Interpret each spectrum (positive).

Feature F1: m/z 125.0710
53.039 | 0.02 <C4H5+ (loss of C2H4N2O)>
55.055 | 0.03 <C4H7+ (loss of C2H2N2O)>
56.050 | 0.16 <C3H6N+ (loss of C3H3NO)>
56.965 | 0.04
57.045 | 0.06 <C2H5N2+ (loss of C4H4O)>
60.958 | 0.02
66.034 | 0.05 <C4H4N+ (loss of C2H5NO)>
67.030 | 0.02 <C3H3N2+ (loss of C3H6O)>
69.045 | 0.03 <C3H5N2+ (loss of C3H4O)>
70.066 | 0.06 <C4H8N+ (loss of C2HNO)>
72.011 | 0.02
80.050 | 0.07 <C5H6N+ (loss of CH3NO)>
82.005 | 0.05
82.066 | 0.02 <C5H8N+ (loss of HNCO)>
83.061 | 0.32 <C4H7N2+ (loss of C2H2O)>
83.976 | 0.05
84.045 | 0.15 <C4H6NO+ (loss of C2H3N)>
84.056 | 0.24
84.081 | 0.03
97.029 | 0.05
97.040 | 0.03 <C4H5N2O+ (loss of C2H4)>
97.076 | 0.28 <C5H9N2+ (loss of CO)>
98.060 | 0.02 <C5H8NO+ (loss of HCN)>
98.072 | 0.03
102.022 | 0.06
107.061 | 0.11 <C6H7N2+ (loss of H2O)>
120.033 | 0.03
125.071 | 1.00 <C6H9N2O+ precursor>
What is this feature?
Composition C6H9N2O+; not identified further. (p = 0.94). Elutes at 22.4 min.

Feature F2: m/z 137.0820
53.940 | 0.02
54.034 | 0.06 <C3H4N+ (loss of C3H5N3)>
55.055 | 0.04 <C4H7+ (loss of C2H2N4)>
67.030 | 0.07 <C3H3N2+ (loss of C3H6N2)>
67.055 | 0.05
68.050 | 0.10 <C4H6N+ (loss of C2H3N3)>
69.045 | 0.19 <C3H5N2+ (loss of C3H4N2)>
70.066 | 0.13 <C4H8N+ (loss of C2HN3)>
79.055 | 0.04
81.070 | 0.04
82.066 | 0.03 <C5H8N+ (loss of CHN3)>
84.056 | 0.03 <C3H6N3+ (loss of C3H3N)>
93.045 | 0.05 <C5H5N2+ (loss of CH4N2)>
94.024 | 0.06
95.049 | 0.03
95.061 | 0.09 <C5H7N2+ (loss of CH2N2)>
96.056 | 0.07 <C4H6N3+ (loss of C2H3N)>
96.069 | 0.03
97.064 | 0.07
104.885 | 0.02
109.065 | 0.04
109.076 | 0.06
109.084 | 0.03
110.060 | 0.04
110.072 | 0.30 <C5H8N3+ (loss of HCN)>
137.082 | 1.00 <C6H9N4+ precursor>
What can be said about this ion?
Composition C6H9N4+; not identified further. (p = 1.00). Elutes at 22.6 min.

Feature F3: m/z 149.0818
65.039 | 0.13 <C5H5+ (loss of C2H4N4)>
66.035 | 0.03 <C4H4N+ (loss of C3H5N3)>
67.030 | 0.08 <C3H3N2+ (loss of C4H6N2)>
73.047 | 0.02
75.026 | 0.02
79.030 | 0.03 <C4H3N2+ (loss of C3H6N2)>
80.050 | 0.05 <C5H6N+ (loss of C2H3N3)>
81.045 | 0.05 <C4H5N2+ (loss of C3H4N2)>
81.070 | 0.01
83.061 | 0.01 <C4H7N2+ (loss of C3H2N2)>
91.029 | 0.03 <C5H3N2+ (loss of C2H6N2)>
91.055 | 0.02
91.058 | 0.03
93.034 | 0.02
93.037 | 0.02
95.050 | 0.01
105.045 | 0.02 <C6H5N2+ (loss of CH4N2)>
106.040 | 0.05 <C5H4N3+ (loss of C2H5N)>
107.061 | 0.06 <C6H7N2+ (loss of CH2N2)>
108.056 | 0.08 <C5H6N3+ (loss of C2H3N)>
111.044 | 0.02
121.029 | 0.08
121.040 | 0.04
122.072 | 0.08 <C6H8N3+ (loss of HCN)>
126.014 | 0.02
132.056 | 0.06 <C7H6N3+ (loss of NH3)>
134.058 | 0.01
149.082 | 1.00 <C7H9N4+ precursor>
Annotation?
Composition C7H9N4+; not identified further. (p = 1.00). Elutes at 22.9 min.

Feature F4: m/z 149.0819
65.039 | 0.08 <C5H5+ (loss of C2H4N4)>
66.034 | 0.04 <C4H4N+ (loss of C3H5N3)>
67.030 | 0.08 <C3H3N2+ (loss of C4H6N2)>
68.050 | 0.02 <C4H6N+ (loss of C3H3N3)>
71.948 | 0.02
78.034 | 0.02 <C5H4N+ (loss of C2H5N3)>
79.030 | 0.07 <C4H3N2+ (loss of C3H6N2)>
79.055 | 0.02
80.050 | 0.04 <C5H6N+ (loss of C2H3N3)>
81.045 | 0.08 <C4H5N2+ (loss of C3H4N2)>
83.061 | 0.02 <C4H7N2+ (loss of C3H2N2)>
91.029 | 0.04 <C5H3N2+ (loss of C2H6N2)>
91.055 | 0.02
93.070 | 0.02
97.008 | 0.02
99.004 | 0.01
105.045 | 0.04 <C6H5N2+ (loss of CH4N2)>
106.040 | 0.09 <C5H4N3+ (loss of C2H5N)>
107.061 | 0.10 <C6H7N2+ (loss of CH2N2)>
108.056 | 0.07 <C5H6N3+ (loss of C2H3N)>
109.064 | 0.02
111.044 | 0.02
121.029 | 0.07
122.071 | 0.09 <C6H8N3+ (loss of HCN)>
126.014 | 0.02
130.081 | 0.01
132.056 | 0.07 <C7H6N3+ (loss of NH3)>
149.082 | 1.00 <C7H9N4+ precursor>
What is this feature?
Composition C7H9N4+; not identified further. (p = 1.00). Elutes at 22.6 min.

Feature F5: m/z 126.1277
53.039 | 0.02
55.055 | 0.92 <C4H7+ (loss of C4H9N)>
56.050 | 0.06 <C3H6N+ (loss of C5H10)>
56.965 | 0.10
57.045 | 0.04
65.925 | 0.02
70.066 | 0.02
80.050 | 0.03
81.070 | 0.02
83.061 | 0.02
83.086 | 1.00 <C6H11+ (loss of C2H5N)>
84.045 | 0.04
84.056 | 0.12
84.081 | 0.08 <C5H10N+ (loss of C3H6)>
84.960 | 0.39
85.040 | 0.02
85.051 | 0.10
85.076 | 0.03
98.060 | 0.02
98.072 | 0.07
101.964 | 0.03
102.948 | 0.02
102.971 | 0.08
108.045 | 0.07
109.076 | 0.03
113.964 | 0.02
126.128 | 0.91 <C8H16N+ precursor>
Which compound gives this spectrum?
Composition C8H16N+; not identified further. (p = 0.99). Elutes at 22.3 min.

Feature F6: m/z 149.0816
54.034 | 0.02 <C3H4N+ (loss of C4H5N3)>
55.055 | 0.02 <C4H7+ (loss of C3H2N4)>
56.050 | 0.02 <C3H6N+ (loss of C4H3N3)>
65.039 | 0.09 <C5H5+ (loss of C2H4N4)>
66.034 | 0.03 <C4H4N+ (loss of C3H5N3)>
67.030 | 0.10 <C3H3N2+ (loss of C4H6N2)>
68.050 | 0.03 <C4H6N+ (loss of C3H3N3)>
77.004 | 0.01
79.030 | 0.05 <C4H3N2+ (loss of C3H6N2)>
80.050 | 0.05 <C5H6N+ (loss of C2H3N3)>
81.045 | 0.08 <C4H5N2+ (loss of C3H4N2)>
83.061 | 0.02 <C4H7N2+ (loss of C3H2N2)>
91.029 | 0.02 <C5H3N2+ (loss of C2H6N2)>
93.034 | 0.01
95.061 | 0.02 <C5H7N2+ (loss of C2H2N2)>
97.008 | 0.02
99.003 | 0.01
105.045 | 0.03 <C6H5N2+ (loss of CH4N2)>
106.040 | 0.05 <C5H4N3+ (loss of C2H5N)>
107.061 | 0.10 <C6H7N2+ (loss of CH2N2)>
108.056 | 0.08 <C5H6N3+ (loss of C2H3N)>
109.064 | 0.01
121.028 | 0.06
122.071 | 0.09 <C6H8N3+ (loss of HCN)>
126.014 | 0.03
126.055 | 0.03
132.056 | 0.08 <C7H6N3+ (loss of NH3)>
149.082 | 1.00 <C7H9N4+ precursor>
Identity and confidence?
Composition C7H9N4+; not identified further. (p = 1.00). Elutes at 22.4 min.

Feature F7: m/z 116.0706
55.055 | 0.07 <C4H7+ (loss of CH3NO2)>
56.050 | 0.18 <C3H6N+ (loss of C2H4O2)>
56.965 | 0.66
58.066 | 0.06 <C3H8N+ (loss of C2H2O2)>
60.045 | 0.13 <C2H6NO+ (loss of C3H4O)>
60.053 | 0.05
67.935 | 0.11
68.033 | 0.10
70.066 | 1.00 <C4H8N+ (loss of CH2O2)>
71.013 | 0.06 <C3H3O2+ (loss of C2H7N)>
71.050 | 0.18 <C4H7O+ (loss of CH3NO)>
72.015 | 0.04
72.045 | 0.05 <C3H6NO+ (loss of C2H4O)>
72.081 | 0.08 <C4H10N+ (loss of CO2)>
74.024 | 0.25 <C2H4NO2+ (loss of C3H6)>
74.061 | 0.77 <C3H8NO+ (loss of C2H2O)>
74.938 | 0.28
75.027 | 0.33
88.076 | 0.30 <C4H10NO+ (loss of CO)>
89.035 | 0.04
92.949 | 0.11
93.016 | 0.06
93.037 | 0.82
98.060 | 0.08 <C5H8NO+ (loss of H2O)>
99.044 | 0.05 <C5H7O2+ (loss of NH3)>
101.067 | 0.05
106.908 | 0.05
116.071 | 0.37 <C5H10NO2+ precursor>
Best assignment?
C5H10NO2+; most likely C5H9NO2 as [M+H]+. No structure assigned. (p = 0.94). Elutes at 23.0 min.
Possible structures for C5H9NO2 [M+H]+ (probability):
- Allylglycine, C=CCC(N)C(=O)O 0.08
- Proline, O=C(O)C1CCCN1 0.08
- 3-amino-5-methyloxolan-2-one, CC1CC(N)C(=O)O1 0.04
- other 0.80

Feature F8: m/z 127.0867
53.039 | 0.21 <C4H5+ (loss of C2H6N2O)>
55.055 | 0.30 <C4H7+ (loss of C2H4N2O)>
56.050 | 0.36 <C3H6N+ (loss of C3H5NO)>
56.058 | 0.27
56.965 | 0.31
58.066 | 0.32 <C3H8N+ (loss of C3H3NO)>
67.935 | 0.78
68.050 | 0.39 <C4H6N+ (loss of C2H5NO)>
71.050 | 0.20 <C4H7O+ (loss of C2H4N2)>
81.034 | 0.28 <C5H5O+ (loss of CH6N2)>
81.045 | 0.97 <C4H5N2+ (loss of C2H6O)>
81.070 | 0.27
82.066 | 0.49 <C5H8N+ (loss of CH3NO)>
84.045 | 0.26 <C4H6NO+ (loss of C2H5N)>
84.089 | 0.42
85.040 | 0.35 <C3H5N2O+ (loss of C3H6)>
85.051 | 0.27
85.077 | 0.82 <C4H9N2+ (loss of C2H2O)>
85.946 | 0.20
86.024 | 0.24
86.060 | 0.41 <C4H8NO+ (loss of C2H3N)>
87.068 | 0.32
99.092 | 0.28 <C5H11N2+ (loss of CO)>
100.076 | 0.42 <C5H10NO+ (loss of HCN)>
103.956 | 0.20
109.029 | 0.18
109.076 | 0.55 <C6H9N2+ (loss of H2O)>
127.087 | 1.00 <C6H11N2O+ precursor>
Annotation?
Composition C6H11N2O+; not identified further. (p = 0.93). Elutes at 22.6 min.

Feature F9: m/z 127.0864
53.039 | 0.43 <C4H5+ (loss of C2H6N2O)>
55.019 | 0.30 <C3H3O+ (loss of C3H8N2)>
55.055 | 0.21 <C4H7+ (loss of C2H4N2O)>
56.050 | 0.43 <C3H6N+ (loss of C3H5NO)>
56.965 | 0.34
58.066 | 0.35 <C3H8N+ (loss of C3H3NO)>
59.061 | 0.22 <C2H7N2+ (loss of C4H4O)>
67.936 | 0.67
68.050 | 0.52 <C4H6N+ (loss of C2H5NO)>
81.034 | 0.43 <C5H5O+ (loss of CH6N2)>
81.045 | 0.96 <C4H5N2+ (loss of C2H6O)>
81.070 | 0.47
82.066 | 0.71 <C5H8N+ (loss of CH3NO)>
84.045 | 0.39 <C4H6NO+ (loss of C2H5N)>
84.960 | 0.24
85.040 | 0.26 <C3H5N2O+ (loss of C3H6)>
85.051 | 0.33
85.077 | 0.96 <C4H9N2+ (loss of C2H2O)>
86.024 | 0.36
86.061 | 0.56 <C4H8NO+ (loss of C2H3N)>
87.068 | 0.49
99.056 | 0.31 <C4H7N2O+ (loss of C2H4)>
99.067 | 0.28
99.092 | 0.36 <C5H11N2+ (loss of CO)>
100.076 | 0.37 <C5H10NO+ (loss of HCN)>
109.029 | 0.42
109.076 | 0.45 <C6H9N2+ (loss of H2O)>
127.087 | 1.00 <C6H11N2O+ precursor>
Annotation?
Composition C6H11N2O+; not identified further. (p = 0.97). Elutes at 22.8 min.

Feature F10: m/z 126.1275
53.039 | 0.03
55.055 | 0.83 <C4H7+ (loss of C4H9N)>
56.050 | 0.09 <C3H6N+ (loss of C5H10)>
56.965 | 0.16
59.061 | 0.02
70.066 | 0.05 <C4H8N+ (loss of C4H8)>
80.050 | 0.05
81.045 | 0.03
81.070 | 0.04
83.061 | 0.03
83.086 | 1.00 <C6H11+ (loss of C2H5N)>
84.045 | 0.05
84.056 | 0.21
84.081 | 0.07 <C5H10N+ (loss of C3H6)>
84.960 | 0.70
85.051 | 0.18
85.076 | 0.03
98.060 | 0.04
98.072 | 0.08
99.056 | 0.04
101.964 | 0.02
102.949 | 0.04
102.971 | 0.11
104.908 | 0.03
108.045 | 0.09
109.076 | 0.03
120.981 | 0.03
126.128 | 0.88 <C8H16N+ precursor>
What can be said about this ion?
Composition C8H16N+; not identified further. (p = 0.99). Elutes at 22.5 min.

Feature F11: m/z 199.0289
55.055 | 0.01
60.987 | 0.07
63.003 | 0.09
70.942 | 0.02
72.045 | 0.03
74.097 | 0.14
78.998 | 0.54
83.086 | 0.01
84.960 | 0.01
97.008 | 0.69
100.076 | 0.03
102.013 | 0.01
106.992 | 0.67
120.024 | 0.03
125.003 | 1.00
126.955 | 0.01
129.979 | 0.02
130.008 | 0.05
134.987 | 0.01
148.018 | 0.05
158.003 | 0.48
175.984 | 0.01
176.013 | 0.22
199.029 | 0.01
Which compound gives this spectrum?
Unassigned. Elutes at 22.3 min.

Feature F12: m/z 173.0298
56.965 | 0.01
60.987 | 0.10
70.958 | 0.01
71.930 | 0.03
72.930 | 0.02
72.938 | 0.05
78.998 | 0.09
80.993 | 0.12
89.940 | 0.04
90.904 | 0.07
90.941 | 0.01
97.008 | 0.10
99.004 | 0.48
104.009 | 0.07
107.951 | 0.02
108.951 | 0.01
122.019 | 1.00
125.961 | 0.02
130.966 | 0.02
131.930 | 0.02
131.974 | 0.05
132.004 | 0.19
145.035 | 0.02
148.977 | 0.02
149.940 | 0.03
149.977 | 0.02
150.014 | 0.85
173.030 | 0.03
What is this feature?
Unassigned. Elutes at 22.8 min.

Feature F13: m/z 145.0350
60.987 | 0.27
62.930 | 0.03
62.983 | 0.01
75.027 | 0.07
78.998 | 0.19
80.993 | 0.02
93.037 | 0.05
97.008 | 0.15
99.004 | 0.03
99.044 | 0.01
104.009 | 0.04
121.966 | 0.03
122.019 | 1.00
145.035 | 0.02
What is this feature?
Not annotated. Elutes at 23.1 min.

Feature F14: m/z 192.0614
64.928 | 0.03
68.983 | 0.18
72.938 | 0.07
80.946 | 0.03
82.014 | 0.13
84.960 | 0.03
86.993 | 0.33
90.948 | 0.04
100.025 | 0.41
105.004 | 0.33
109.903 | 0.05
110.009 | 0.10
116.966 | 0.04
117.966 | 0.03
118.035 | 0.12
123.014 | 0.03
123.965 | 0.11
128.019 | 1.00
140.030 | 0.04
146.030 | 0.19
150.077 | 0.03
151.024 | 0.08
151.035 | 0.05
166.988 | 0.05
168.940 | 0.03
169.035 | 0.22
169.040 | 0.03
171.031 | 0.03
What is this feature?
Unassigned. Elutes at 22.9 min.

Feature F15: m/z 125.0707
54.034 | 0.03 <C3H4N+ (loss of C3H5NO)>
55.055 | 0.04 <C4H7+ (loss of C2H2N2O)>
56.050 | 0.21 <C3H6N+ (loss of C3H3NO)>
56.965 | 0.05
57.045 | 0.06 <C2H5N2+ (loss of C4H4O)>
60.958 | 0.02
66.034 | 0.05 <C4H4N+ (loss of C2H5NO)>
69.045 | 0.04 <C3H5N2+ (loss of C3H4O)>
70.066 | 0.06 <C4H8N+ (loss of C2HNO)>
79.055 | 0.03
80.050 | 0.07 <C5H6N+ (loss of CH3NO)>
82.006 | 0.06
83.061 | 0.32 <C4H7N2+ (loss of C2H2O)>
83.976 | 0.08
84.045 | 0.20 <C4H6NO+ (loss of C2H3N)>
84.056 | 0.27
84.081 | 0.03
91.011 | 0.03
97.029 | 0.02
97.040 | 0.04 <C4H5N2O+ (loss of C2H4)>
97.076 | 0.31 <C5H9N2+ (loss of CO)>
98.060 | 0.03 <C5H8NO+ (loss of HCN)>
98.072 | 0.02
102.022 | 0.06
107.061 | 0.15 <C6H7N2+ (loss of H2O)>
108.056 | 0.03
120.033 | 0.03
125.071 | 1.00 <C6H9N2O+ precursor>
What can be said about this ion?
Composition C6H9N2O+; not identified further. (p = 0.94). Elutes at 22.6 min.

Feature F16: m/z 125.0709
53.039 | 0.02 <C4H5+ (loss of C2H4N2O)>
55.055 | 0.03 <C4H7+ (loss of C2H2N2O)>
56.050 | 0.15 <C3H6N+ (loss of C3H3NO)>
56.965 | 0.06
57.045 | 0.05 <C2H5N2+ (loss of C4H4O)>
67.030 | 0.02 <C3H3N2+ (loss of C3H6O)>
69.034 | 0.02 <C4H5O+ (loss of C2H4N2)>
69.045 | 0.03 <C3H5N2+ (loss of C3H4O)>
70.066 | 0.07 <C4H8N+ (loss of C2HNO)>
71.013 | 0.02
79.055 | 0.05
80.050 | 0.06 <C5H6N+ (loss of CH3NO)>
81.070 | 0.02
82.006 | 0.09
82.066 | 0.02 <C5H8N+ (loss of HNCO)>
83.061 | 0.33 <C4H7N2+ (loss of C2H2O)>
83.976 | 0.08
84.045 | 0.18 <C4H6NO+ (loss of C2H3N)>
84.056 | 0.22
91.011 | 0.03
97.029 | 0.05
97.040 | 0.03 <C4H5N2O+ (loss of C2H4)>
97.076 | 0.31 <C5H9N2+ (loss of CO)>
101.986 | 0.02
102.022 | 0.06
107.061 | 0.14 <C6H7N2+ (loss of H2O)>
120.033 | 0.03
125.071 | 1.00 <C6H9N2O+ precursor>
Best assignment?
Composition C6H9N2O+; not identified further. (p = 0.94). Elutes at 23.0 min.

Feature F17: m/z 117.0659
56.965 | 0.04
58.029 | 0.08 <C2H4NO+ (loss of C2H5NO)>
60.045 | 0.14 <C2H6NO+ (loss of C2H3NO)>
62.903 | 0.03
67.935 | 0.04
70.029 | 0.04
72.045 | 0.29 <C3H6NO+ (loss of CH3NO)>
75.056 | 1.00 <C2H7N2O+ (loss of C2H2O)>
76.040 | 0.06 <C2H6NO2+ (loss of C2H3N)>
81.045 | 0.15 <C4H5N2+ (loss of 2 H2O)>
82.053 | 0.10
97.063 | 0.03
Best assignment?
C4H9N2O2+; most likely C4H8N2O2 as [M+H]+. No structure assigned. (p = 0.96). Elutes at 22.6 min.
Possible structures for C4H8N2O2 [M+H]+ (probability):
- CC(=O)NNC(C)=O 0.22
- N-Acetylglycinamide, CC(=O)NCC(N)=O 0.11
- N-(formamidomethyl)acetamide, CC(=O)NCNC=O 0.05
- other 0.62

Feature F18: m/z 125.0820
54.034 | 0.01 <C3H4N+ (loss of C2H5N3)>
55.055 | 0.05
56.050 | 0.12 <C3H6N+ (loss of C2H3N3)>
56.965 | 0.03
57.045 | 0.04 <C2H5N2+ (loss of C3H4N2)>
60.958 | 0.01
66.034 | 0.03 <C4H4N+ (loss of CH5N3)>
67.055 | 0.01
69.045 | 0.02 <C3H5N2+ (loss of C2H4N2)>
70.066 | 0.03 <C4H8N+ (loss of CHN3)>
80.050 | 0.03
82.005 | 0.03
82.053 | 0.02
82.066 | 0.03
83.061 | 0.24 <C4H7N2+ (loss of CH2N2)>
83.976 | 0.07
84.045 | 0.12
84.056 | 0.19 <C3H6N3+ (loss of C2H3N)>
91.011 | 0.02
97.029 | 0.03
97.076 | 0.20
98.072 | 0.01 <C4H8N3+ (loss of HCN)>
102.022 | 0.05
107.061 | 0.11
108.056 | 0.02 <C5H6N3+ (loss of NH3)>
108.064 | 0.01
109.891 | 0.01
125.082 | 1.00 <C5H9N4+ precursor>
Identity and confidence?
Composition C5H9N4+; not identified further. (p = 0.94). Elutes at 22.4 min.

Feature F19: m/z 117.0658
55.055 | 0.05
58.029 | 0.04 <C2H4NO+ (loss of C2H5NO)>
60.045 | 0.12 <C2H6NO+ (loss of C2H3NO)>
72.045 | 0.35 <C3H6NO+ (loss of CH3NO)>
72.081 | 0.04
74.061 | 0.06 <C3H8NO+ (loss of HNCO)>
75.056 | 1.00 <C2H7N2O+ (loss of C2H2O)>
80.105 | 0.03
81.045 | 0.07 <C4H5N2+ (loss of 2 H2O)>
82.053 | 0.12
94.024 | 0.03
100.113 | 0.04
105.923 | 0.03
Which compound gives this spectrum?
C4H9N2O2+; most likely C4H8N2O2 as [M+H]+. No structure assigned. (p = 0.96). Elutes at 22.8 min.
Possible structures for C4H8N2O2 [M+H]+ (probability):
- CC(=O)NNC(C)=O 0.22
- N-Acetylglycinamide, CC(=O)NCC(N)=O 0.11
- N-(formamidomethyl)acetamide, CC(=O)NCNC=O 0.05
- other 0.62

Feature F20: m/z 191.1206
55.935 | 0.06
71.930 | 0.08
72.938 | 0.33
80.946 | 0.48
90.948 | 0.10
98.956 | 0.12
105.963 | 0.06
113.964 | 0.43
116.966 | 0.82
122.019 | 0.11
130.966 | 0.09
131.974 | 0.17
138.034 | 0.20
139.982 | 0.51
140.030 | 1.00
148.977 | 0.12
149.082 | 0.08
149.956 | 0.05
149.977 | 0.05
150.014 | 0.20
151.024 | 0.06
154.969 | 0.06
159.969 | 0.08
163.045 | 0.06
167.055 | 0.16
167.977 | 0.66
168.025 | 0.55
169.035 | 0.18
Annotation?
No annotation. Elutes at 22.7 min.

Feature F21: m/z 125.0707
54.035 | 0.03 <C3H4N+ (loss of C3H5NO)>
56.050 | 0.15 <C3H6N+ (loss of C3H3NO)>
56.965 | 0.07
57.045 | 0.06 <C2H5N2+ (loss of C4H4O)>
60.958 | 0.02
66.034 | 0.03 <C4H4N+ (loss of C2H5NO)>
69.045 | 0.03 <C3H5N2+ (loss of C3H4O)>
70.066 | 0.04 <C4H8N+ (loss of C2HNO)>
79.055 | 0.03
80.050 | 0.05 <C5H6N+ (loss of CH3NO)>
81.070 | 0.03
82.005 | 0.15
83.061 | 0.32 <C4H7N2+ (loss of C2H2O)>
83.976 | 0.07
84.045 | 0.18 <C4H6NO+ (loss of C2H3N)>
84.056 | 0.23
84.081 | 0.03
91.011 | 0.03
97.029 | 0.03
97.048 | 0.03
97.076 | 0.25 <C5H9N2+ (loss of CO)>
98.060 | 0.03 <C5H8NO+ (loss of HCN)>
98.072 | 0.03
102.022 | 0.05
107.061 | 0.15 <C6H7N2+ (loss of H2O)>
108.064 | 0.03
120.033 | 0.03
125.071 | 1.00 <C6H9N2O+ precursor>
Identity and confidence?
Composition C6H9N2O+; not identified further. (p = 0.94). Elutes at 22.8 min.

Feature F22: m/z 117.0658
51.940 | 0.04
54.070 | 0.05
56.050 | 0.05 <C3H6N+ (loss of CH3NO2)>
57.045 | 0.08 <C2H5N2+ (loss of C2H4O2)>
58.029 | 0.06 <C2H4NO+ (loss of C2H5NO)>
60.045 | 0.13 <C2H6NO+ (loss of C2H3NO)>
70.066 | 0.06
71.069 | 0.11
72.045 | 0.37 <C3H6NO+ (loss of CH3NO)>
75.056 | 1.00 <C2H7N2O+ (loss of C2H2O)>
81.045 | 0.12 <C4H5N2+ (loss of 2 H2O)>
82.053 | 0.07
93.932 | 0.05
97.072 | 0.05
99.854 | 0.04
100.042 | 0.05
Which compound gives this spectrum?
C4H9N2O2+; most likely C4H8N2O2 as [M+H]+. No structure assigned. (p = 0.94). Elutes at 22.3 min.
Possible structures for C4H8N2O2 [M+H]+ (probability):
- CC(=O)NNC(C)=O 0.22
- N-Acetylglycinamide, CC(=O)NCC(N)=O 0.11
- N-(formamidomethyl)acetamide, CC(=O)NCNC=O 0.05
- other 0.62

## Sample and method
Organism: Arabidopsis thaliana
Acquired on: Q Exactive
Preparation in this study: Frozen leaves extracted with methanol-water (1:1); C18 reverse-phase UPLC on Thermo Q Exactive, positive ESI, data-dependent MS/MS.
Treatment: wounding
Genotype: wild type (Col)
Material: leaves
Setting: far-red enriched light
Time: 0 h after wounding
Extract: methanol-water (1:1)
Method: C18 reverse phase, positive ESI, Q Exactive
Data set: Athaliana WT mutant 0-6h positive mode
